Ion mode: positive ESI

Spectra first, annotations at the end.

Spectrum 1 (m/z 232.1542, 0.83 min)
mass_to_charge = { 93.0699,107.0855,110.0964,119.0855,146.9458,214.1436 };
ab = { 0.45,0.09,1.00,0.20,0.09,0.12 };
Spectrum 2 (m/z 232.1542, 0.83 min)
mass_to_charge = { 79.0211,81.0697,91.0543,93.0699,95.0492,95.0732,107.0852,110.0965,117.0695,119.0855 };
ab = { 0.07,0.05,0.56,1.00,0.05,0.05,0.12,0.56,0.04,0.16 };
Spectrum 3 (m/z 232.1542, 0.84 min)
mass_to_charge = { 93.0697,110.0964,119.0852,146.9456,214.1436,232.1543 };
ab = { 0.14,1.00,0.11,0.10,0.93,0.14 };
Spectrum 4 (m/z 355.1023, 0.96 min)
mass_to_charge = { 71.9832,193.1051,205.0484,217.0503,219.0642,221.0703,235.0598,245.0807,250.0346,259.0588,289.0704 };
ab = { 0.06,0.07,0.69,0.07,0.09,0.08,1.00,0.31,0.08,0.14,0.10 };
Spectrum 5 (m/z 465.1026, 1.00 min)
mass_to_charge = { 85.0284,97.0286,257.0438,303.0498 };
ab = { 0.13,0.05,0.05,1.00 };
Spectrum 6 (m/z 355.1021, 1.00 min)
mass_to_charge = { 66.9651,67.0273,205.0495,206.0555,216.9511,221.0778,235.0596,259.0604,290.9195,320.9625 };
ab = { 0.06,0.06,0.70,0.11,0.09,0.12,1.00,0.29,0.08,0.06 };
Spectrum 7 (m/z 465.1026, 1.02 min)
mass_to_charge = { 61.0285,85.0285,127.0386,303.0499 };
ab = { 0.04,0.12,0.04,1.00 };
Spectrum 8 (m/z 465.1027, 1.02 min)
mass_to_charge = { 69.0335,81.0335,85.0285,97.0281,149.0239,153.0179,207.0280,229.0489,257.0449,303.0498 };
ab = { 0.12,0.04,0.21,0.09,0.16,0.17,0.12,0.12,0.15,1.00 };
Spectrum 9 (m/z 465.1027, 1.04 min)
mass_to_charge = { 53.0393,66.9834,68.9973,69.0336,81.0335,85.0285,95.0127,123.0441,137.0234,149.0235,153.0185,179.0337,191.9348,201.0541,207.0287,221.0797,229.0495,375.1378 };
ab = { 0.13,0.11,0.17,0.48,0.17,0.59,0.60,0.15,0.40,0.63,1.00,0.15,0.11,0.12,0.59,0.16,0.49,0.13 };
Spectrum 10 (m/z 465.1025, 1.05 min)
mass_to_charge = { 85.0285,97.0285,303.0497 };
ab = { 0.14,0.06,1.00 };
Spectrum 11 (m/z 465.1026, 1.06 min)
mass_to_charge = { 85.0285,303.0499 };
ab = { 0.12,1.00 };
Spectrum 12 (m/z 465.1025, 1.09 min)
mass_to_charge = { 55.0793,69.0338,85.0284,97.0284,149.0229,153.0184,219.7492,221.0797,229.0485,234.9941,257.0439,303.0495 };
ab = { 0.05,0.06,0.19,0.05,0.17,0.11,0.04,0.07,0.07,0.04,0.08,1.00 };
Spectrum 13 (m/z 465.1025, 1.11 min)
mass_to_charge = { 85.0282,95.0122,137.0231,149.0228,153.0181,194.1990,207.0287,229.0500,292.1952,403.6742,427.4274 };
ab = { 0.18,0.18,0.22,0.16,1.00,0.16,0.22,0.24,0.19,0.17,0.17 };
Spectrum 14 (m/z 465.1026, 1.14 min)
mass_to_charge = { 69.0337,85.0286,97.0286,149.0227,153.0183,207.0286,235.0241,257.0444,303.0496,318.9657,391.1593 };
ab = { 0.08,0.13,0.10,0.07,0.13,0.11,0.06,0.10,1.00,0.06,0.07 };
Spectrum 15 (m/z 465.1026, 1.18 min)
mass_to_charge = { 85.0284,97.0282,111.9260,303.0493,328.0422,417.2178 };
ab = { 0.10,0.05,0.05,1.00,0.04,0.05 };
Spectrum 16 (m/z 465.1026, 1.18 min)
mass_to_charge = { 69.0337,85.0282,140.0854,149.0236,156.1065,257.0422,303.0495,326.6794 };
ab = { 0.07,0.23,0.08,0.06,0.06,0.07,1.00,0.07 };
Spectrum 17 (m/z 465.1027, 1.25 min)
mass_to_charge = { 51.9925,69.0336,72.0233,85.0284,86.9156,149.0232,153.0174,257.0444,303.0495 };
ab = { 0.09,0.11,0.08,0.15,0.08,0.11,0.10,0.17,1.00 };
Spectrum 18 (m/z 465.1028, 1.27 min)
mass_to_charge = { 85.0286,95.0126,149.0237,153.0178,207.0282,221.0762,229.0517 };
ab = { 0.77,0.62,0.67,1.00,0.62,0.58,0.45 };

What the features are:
1 (232.1542): Ion formula C11H22NO4+; adduct and structure open.
2 (232.1542): Ion formula C11H22NO4+; adduct and structure open. Confidence 1.00.
3 (232.1542): Ion formula C11H22NO4+; adduct and structure open.
4 (355.1023): C16H19O9+; most likely C16H18O9 as [M+H]+. No structure assigned.
Structure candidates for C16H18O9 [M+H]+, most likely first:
- Biflorin, Cc1cc(=O)c2c(O)c(C3OC(CO)C(O)C(O)C3O)c(O)cc2o1: 51%
- Isobiflorin, Cc1cc(=O)c2c(O)cc(O)c(C3OC(CO)C(O)C(O)C3O)c2o1: 5%
- none of these: 44%
5 (465.1026): Ion formula C21H21O12+; adduct and structure open. Likely class: Flavonoids.
6 (355.1021): C16H19O9+; most likely C16H18O9 as [M+H]+. No structure assigned. Confidence 0.97.
Structure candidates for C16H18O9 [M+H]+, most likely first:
- Biflorin, Cc1cc(=O)c2c(O)c(C3OC(CO)C(O)C(O)C3O)c(O)cc2o1: 51%
- Isobiflorin, Cc1cc(=O)c2c(O)cc(O)c(C3OC(CO)C(O)C(O)C3O)c2o1: 5%
- none of these: 44%
7 (465.1026): Ion formula C21H21O12+; adduct and structure open. Likely class: Flavonoids.
8 (465.1027): Ion formula C21H21O12+; adduct and structure open.
9 (465.1027): Ion formula C21H21O12+; adduct and structure open.
10 (465.1025): Ion formula C21H21O12+; adduct and structure open.
11 (465.1026): Ion formula C21H21O12+; adduct and structure open.
12 (465.1025): Ion formula C21H21O12+; adduct and structure open.
13 (465.1025): Ion formula C21H21O12+; adduct and structure open.
14 (465.1026): Ion formula C21H21O12+; adduct and structure open.
15 (465.1026): Ion formula C21H21O12+; adduct and structure open.
16 (465.1026): Ion formula C21H21O12+; adduct and structure open.
17 (465.1027): Ion formula C21H21O12+; adduct and structure open. Likely class: Flavonoids. Confidence 1.00.
18 (465.1028): Ion formula C21H21O12+; adduct and structure open. Confidence 0.99.
